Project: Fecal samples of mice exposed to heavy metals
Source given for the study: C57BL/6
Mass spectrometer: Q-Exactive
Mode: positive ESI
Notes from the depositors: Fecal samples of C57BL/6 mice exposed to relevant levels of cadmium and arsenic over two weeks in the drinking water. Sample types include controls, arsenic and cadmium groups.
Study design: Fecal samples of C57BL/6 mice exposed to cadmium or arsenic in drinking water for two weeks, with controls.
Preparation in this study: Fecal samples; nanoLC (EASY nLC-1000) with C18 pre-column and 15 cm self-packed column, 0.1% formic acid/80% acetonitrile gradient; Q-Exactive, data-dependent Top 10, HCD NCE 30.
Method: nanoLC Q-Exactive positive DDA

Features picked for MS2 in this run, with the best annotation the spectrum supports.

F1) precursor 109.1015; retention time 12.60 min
67.055 100 C5H7+ (loss of C3H6)
109.102 97 C8H13+ precursor
81.034 62
81.071 51 C6H9+ (loss of C2H4)
79.055 19 C6H7+ (loss of C2H6)
87.005 13
53.040 6 C4H5+ (loss of C4H8)
55.055 5 C4H7+ (loss of C4H6)
88.005 5
107.086 4
Assignment: Composition C8H13+; not identified further.

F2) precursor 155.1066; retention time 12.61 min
109.102 100 C8H13+ (loss of CH2O2)
95.086 79 C7H11+ (loss of C2H4O2)
137.096 52 C9H13O+ (loss of H2O)
127.112 31 C8H15O+ (loss of CO)
67.055 29 C5H7+ (loss of C4H8O2)
97.065 28 C6H9O+ (loss of C3H6O)
155.107 23 C9H15O2+ precursor
81.071 19 C6H9+ (loss of C3H6O2)
85.066 14 C5H9O+ (loss of C4H6O)
71.050 9 C4H7O+ (loss of C5H8O)
Assignment: Ion C9H15O2+, likely [M+H]+ of C9H14O2; structure open. Likely class: Lactones.
Chance of each structure for C9H14O2 [M+H]+: 0.15 5-pent-1-enyloxolan-2-one, CCCC=CC1CCC(=O)O1; 0.03 5-(3-methylbut-1-enyl)oxolan-2-one, CC(C)C=CC1CCC(=O)O1; 0.82 other

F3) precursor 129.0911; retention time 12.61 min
83.086 100 C6H11+ (loss of CH2O2)
69.071 80 C5H9+ (loss of C2H4O2)
55.055 59 C4H7+ (loss of C3H6O2)
111.081 29 C7H11O+ (loss of H2O)
71.050 27 C4H7O+ (loss of C3H6O)
83.050 15 C5H7O+ (loss of C2H6O)
129.091 14 C7H13O2+ precursor
111.045 14
59.050 12 C3H7O+ (loss of C4H6O)
73.066 8 C4H9O+ (loss of C3H4O)
Assignment: Ion C7H13O2+, likely [M+H]+ of C7H12O2; structure open.

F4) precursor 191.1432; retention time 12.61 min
133.101 100 C10H13+ (loss of C3H6O)
137.096 21 C9H13O+ (loss of C4H6)
191.143 18 C13H19O+ precursor
149.133 12 C11H17+ (loss of C2H2O)
173.133 11 C13H17+ (loss of H2O)
107.086 10 C8H11+ (loss of C5H8O)
121.102 8 C9H13+ (loss of C4H6O)
135.081 8 C9H11O+ (loss of C4H8)
145.102 6 C11H13+ (loss of C2H6O)
109.102 6 C8H13+ (loss of C5H6O)
Assignment: Composition C13H19O+; not identified further.

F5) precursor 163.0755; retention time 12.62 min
163.076 100 C10H11O2+ precursor
69.034 66 C4H5O+ (loss of C6H6O)
89.060 66
57.071 38
117.070 31 C9H9+ (loss of CH2O2)
145.065 29 C10H9O+ (loss of H2O)
121.065 27 C8H9O+ (loss of C2H2O)
121.102 25
55.055 20 C4H7+
101.097 19
Assignment: Composition C10H11O2+; not identified further.

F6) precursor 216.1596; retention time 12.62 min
86.097 100 C5H12N+
173.081 56
155.071 45
97.065 42 C6H9O+
132.102 42 C6H14NO2+ (loss of C5H8O)
57.071 38 C4H9+
111.045 32 C6H7O2+
98.069 27
121.102 22 C9H13+ (loss of C2H9NO3)
153.128 19 C10H17O+ (loss of CH5NO2)
Assignment: Ion C11H22NO3+, likely [M+H]+ of C11H21NO3; structure open. Likely class: Carboxylic acids and derivatives.

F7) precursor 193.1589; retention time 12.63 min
175.149 100 C13H19+ (loss of H2O)
133.102 59 C10H13+ (loss of C3H8O)
119.086 43 C9H11+ (loss of C4H10O)
109.102 39 C8H13+ (loss of C5H8O)
135.117 39 C10H15+ (loss of C3H6O)
193.159 38 C13H21O+ precursor
95.086 26 C7H11+ (loss of C6H10O)
147.117 19 C11H15+ (loss of C2H6O)
137.096 17 C9H13O+ (loss of C4H8)
105.070 14 C8H9+ (loss of C5H12O)
Assignment: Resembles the [M+H-2H2O]+ spectrum of 12-Hydroxy lauric acid (O=C(O)CCCCCCCCCCCO, m/z 181.1587); the precursor differs by +C. That gives C13H21O+. The formula is firmer than the structure.

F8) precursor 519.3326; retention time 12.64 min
159.117 100 C12H15+
173.133 84 C13H17+
95.086 76 C7H11+
205.123 73 C13H17O2+
187.149 64 C14H19+
119.086 63 C9H11+
145.102 62 C11H13+
171.117 57 C13H15+
175.149 56 C13H19+
185.133 53 C14H17+
Assignment: Ion C30H47O7+, likely [M+H]+ of C30H46O7; structure open.

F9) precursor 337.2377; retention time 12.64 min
81.071 100 C6H9+
123.117 85 C9H15+
153.091 82 C9H13O2+
99.081 78 C6H11O+
109.102 74 C8H13+
107.086 72 C8H11+
309.113 66
95.086 63 C7H11+
188.084 62
121.102 60 C9H13+
Assignment: Composition C20H33O4+; not identified further.

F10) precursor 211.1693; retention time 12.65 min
109.102 100 C8H13+
135.117 85 C10H15+ (loss of C3H8O2)
95.086 33 C7H11+
175.148 32 C13H19+ (loss of 2 H2O)
133.101 28 C10H13+ (loss of C3H10O2)
193.159 26 C13H21O+ (loss of H2O)
119.086 25
137.096 22 C9H13O+ (loss of C4H10O)
151.148 20 C11H19+ (loss of C2H4O2)
107.086 19 C8H11+
Assignment: Ion C13H23O2+, likely [M+H]+ of C13H22O2; structure open.

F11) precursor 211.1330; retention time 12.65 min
109.102 100 C8H13+
135.117 95 C10H15+ (loss of C2H4O3)
175.148 42
193.159 35
95.086 31 C7H11+
133.101 30 C10H13+ (loss of C2H6O3)
119.086 29 C9H11+ (loss of C3H8O3)
137.096 23 C9H13O+ (loss of C3H6O2)
151.148 21
107.086 18 C8H11+
Assignment: Composition C12H19O3+; not identified further.

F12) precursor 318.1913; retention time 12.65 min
97.065 100 C6H9O+
101.060 70 C5H9O2+
115.076 63 C6H11O2+
99.045 35 C5H7O2+
113.060 29 C6H9O2+
123.081 28 C8H11O+
95.086 24 C7H11+
108.045 21
137.096 21 C9H13O+
111.081 16 C7H11O+
Assignment: Composition C15H28NO6+; not identified further.

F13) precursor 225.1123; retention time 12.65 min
161.096 100 C11H13O+ (loss of CH2O2 + H2O)
99.045 73 C5H7O2+
147.081 35 C10H11O+ (loss of C2H6O3)
207.066 26
189.091 24 C12H13O2+ (loss of 2 H2O)
133.102 22 C10H13+ (loss of C2H4O4)
175.039 20
119.086 20 C9H11+
165.091 17 C10H13O2+ (loss of C2H4O2)
143.086 14 C11H11+ (loss of CH6O4)
Assignment: Composition C12H17O4+; not identified further.

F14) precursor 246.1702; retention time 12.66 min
211.133 100 C12H19O3+ (loss of H2O + NH3)
131.049 88 C9H7O+
165.128 58 C11H17O+ (loss of CH7NO3)
129.055 56 C6H9O3+
133.102 54 C10H13+
193.123 51 C12H17O2+ (loss of 2 H2O + NH3)
159.066 45 C7H11O4+ (loss of C5H13N)
229.143 41
147.117 40 C11H15+ (loss of CH9NO4)
109.102 39 C8H13+
Assignment: Composition C12H24NO4+; not identified further.

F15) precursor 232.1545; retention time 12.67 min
97.065 100 C6H9O+
99.045 28 C5H7O2+
95.086 22 C7H11+
106.087 20
109.102 14 C8H13+
101.060 13 C5H9O2+
88.076 13
123.081 11 C8H11O+
151.112 10 C10H15O+ (loss of CH7NO3)
133.101 10 C10H13+ (loss of CH9NO4)
Assignment: Ion C11H22NO4+, likely [M+NH4]+ of C11H18O4; structure open.

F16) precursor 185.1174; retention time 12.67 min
139.112 100 C9H15O+ (loss of CH2O2)
167.107 57 C10H15O2+ (loss of H2O)
83.050 43 C5H7O+
69.034 7 C4H5O+
121.101 5 C9H13+ (loss of CH2O2 + H2O)
69.071 3
107.086 3
83.086 3
129.055 3
101.060 3
Assignment: Ion C10H17O3+, likely [M+H]+ of C10H16O3; structure open.

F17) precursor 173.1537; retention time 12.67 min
137.133 100 C10H17+ (loss of 2 H2O)
95.086 82 C7H11+ (loss of C3H10O2)
81.071 63 C6H9+ (loss of C4H12O2)
109.102 51 C8H13+ (loss of C2H8O2)
97.102 45 C7H13+ (loss of C3H8O2)
59.050 40 C3H7O+
127.112 30 C8H15O+ (loss of C2H6O)
67.055 18 C5H7+
99.081 18 C6H11O+ (loss of C4H10O)
83.086 16 C6H11+ (loss of C4H10O2)
Assignment: Ion C10H21O2+, likely [M+H]+ of C10H20O2; structure open.
Chance of each structure for C10H20O2 [M+H]+: 0.22 Hydroxycitronellal, CC(CC=O)CCCC(C)(C)O; 0.05 Terpin, CC1(O)CCC(C(C)(C)O)CC1; 0.05 P-Menthane-3,8-diol, CC1CCC(C(C)(C)O)C(O)C1; 0.68 other

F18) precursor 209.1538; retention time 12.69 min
133.101 100 C10H13+ (loss of C3H8O2)
151.112 90 C10H15O+ (loss of C3H6O)
137.096 71 C9H13O+ (loss of C4H8O)
191.143 56 C13H19O+ (loss of H2O)
121.102 54 C9H13+ (loss of C4H8O2)
107.086 52 C8H11+
149.133 46 C11H17+ (loss of C2H4O2)
135.081 35 C9H11O+ (loss of C4H10O)
106.066 30
173.133 28 C13H17+ (loss of 2 H2O)
Assignment: Composition C13H21O2+; not identified further.

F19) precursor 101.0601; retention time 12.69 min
55.055 100 C4H7+ (loss of CH2O2)
83.050 91 C5H7O+ (loss of H2O)
101.060 41 C5H9O2+ precursor
59.050 35 C3H7O+ (loss of C2H2O)
59.061 7
53.040 2
55.019 2
60.045 2
73.065 2
57.071 1
Assignment: Composition C5H9O2+; not identified further. Likely class: Lactones.

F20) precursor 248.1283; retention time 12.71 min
116.071 100 C5H10NO2+ from *N1CCCC1C(=O)O
70.066 57 C4H8N+ pyrrolinium (proline/pyrrolidine immonium)
105.070 32 C8H9+ from *CCc1ccccc1
202.123 7 C13H16NO+ (loss of CH2O2)
248.128 7 C14H18NO3+ precursor
155.107 4
200.071 3
107.086 3
109.102 3
95.086 3
Assignment: Level 2: C14H17NO3 | [M+H]+ | O=C(O)C1CCCN1C(=O)CCc1ccccc1
